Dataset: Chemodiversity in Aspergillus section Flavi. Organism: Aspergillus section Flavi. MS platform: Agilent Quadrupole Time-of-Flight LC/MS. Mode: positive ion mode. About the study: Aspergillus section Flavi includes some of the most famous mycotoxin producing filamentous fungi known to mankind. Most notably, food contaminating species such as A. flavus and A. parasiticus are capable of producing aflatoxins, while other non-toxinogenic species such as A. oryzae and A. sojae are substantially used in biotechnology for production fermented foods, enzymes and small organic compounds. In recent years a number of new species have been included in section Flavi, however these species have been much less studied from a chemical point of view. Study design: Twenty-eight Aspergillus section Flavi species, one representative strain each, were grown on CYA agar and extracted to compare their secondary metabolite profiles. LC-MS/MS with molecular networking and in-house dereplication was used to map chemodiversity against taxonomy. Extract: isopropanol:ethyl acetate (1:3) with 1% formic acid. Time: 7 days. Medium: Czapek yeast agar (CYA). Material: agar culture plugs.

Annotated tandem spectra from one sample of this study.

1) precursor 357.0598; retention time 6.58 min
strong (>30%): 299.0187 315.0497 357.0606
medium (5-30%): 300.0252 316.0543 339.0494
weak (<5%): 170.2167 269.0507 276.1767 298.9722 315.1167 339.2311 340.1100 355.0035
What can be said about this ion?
The ion is C18H13O8+. Confidence 1.00.

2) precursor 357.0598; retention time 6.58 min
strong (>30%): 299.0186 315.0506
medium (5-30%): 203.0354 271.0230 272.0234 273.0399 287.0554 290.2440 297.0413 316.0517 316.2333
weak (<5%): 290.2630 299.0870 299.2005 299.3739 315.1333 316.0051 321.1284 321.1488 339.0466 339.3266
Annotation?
Likely formula C18H12O8 ([M+H]+, ion C18H13O8+). Likely class: Anthracenes. Confidence 0.96.

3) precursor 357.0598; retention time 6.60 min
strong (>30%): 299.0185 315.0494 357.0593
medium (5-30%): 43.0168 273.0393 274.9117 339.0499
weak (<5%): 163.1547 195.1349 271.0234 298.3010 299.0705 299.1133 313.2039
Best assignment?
The ion is C18H13O8+. Confidence 1.00.

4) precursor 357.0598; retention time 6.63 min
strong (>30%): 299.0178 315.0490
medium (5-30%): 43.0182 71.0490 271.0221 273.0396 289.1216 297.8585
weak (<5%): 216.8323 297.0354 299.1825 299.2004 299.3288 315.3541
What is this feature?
The ion is C18H13O8+. Likely class: Anthracenes. Confidence 1.00.

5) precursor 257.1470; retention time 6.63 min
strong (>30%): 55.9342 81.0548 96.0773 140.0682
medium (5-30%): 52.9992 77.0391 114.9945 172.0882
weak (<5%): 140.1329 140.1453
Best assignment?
The ion is C10H22N2NaO4+. Confidence 0.95.

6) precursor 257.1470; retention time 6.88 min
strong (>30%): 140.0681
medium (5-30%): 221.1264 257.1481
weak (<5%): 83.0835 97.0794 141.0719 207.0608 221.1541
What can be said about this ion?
The ion is C10H22N2NaO4+. Confidence 0.96.

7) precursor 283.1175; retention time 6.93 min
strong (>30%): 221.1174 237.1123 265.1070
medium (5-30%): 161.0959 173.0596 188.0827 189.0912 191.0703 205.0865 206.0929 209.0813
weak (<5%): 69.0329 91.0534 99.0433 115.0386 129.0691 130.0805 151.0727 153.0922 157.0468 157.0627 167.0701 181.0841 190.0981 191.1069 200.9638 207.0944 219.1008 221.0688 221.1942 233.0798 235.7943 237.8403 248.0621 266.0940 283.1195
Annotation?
Likely formula C14H18O6 ([M+H]+, ion C14H19O6+). Confidence 0.77.
Ranked candidates for C14H18O6 [M+H]+: COC1=C(OC)C(=O)C(C(C)(C)CC(=O)O)=C(C)C1=O, p=0.07; COc1cc(C2OC(=O)C(C)(O)C2C)cc(OC)c1O (in silico), p=0.04; none of these, p=0.89

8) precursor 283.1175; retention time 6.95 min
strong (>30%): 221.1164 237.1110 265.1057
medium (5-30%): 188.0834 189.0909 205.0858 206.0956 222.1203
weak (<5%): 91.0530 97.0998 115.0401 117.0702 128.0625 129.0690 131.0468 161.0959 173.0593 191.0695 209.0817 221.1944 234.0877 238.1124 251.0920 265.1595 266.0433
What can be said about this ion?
Likely formula C14H18O6 ([M+H]+, ion C14H19O6+). Confidence 0.77.
Ranked candidates for C14H18O6 [M+H]+: COC1=C(OC)C(=O)C(C(C)(C)CC(=O)O)=C(C)C1=O, p=0.07; COc1cc(C2OC(=O)C(C)(O)C2C)cc(OC)c1O (in silico), p=0.04; none of these, p=0.89
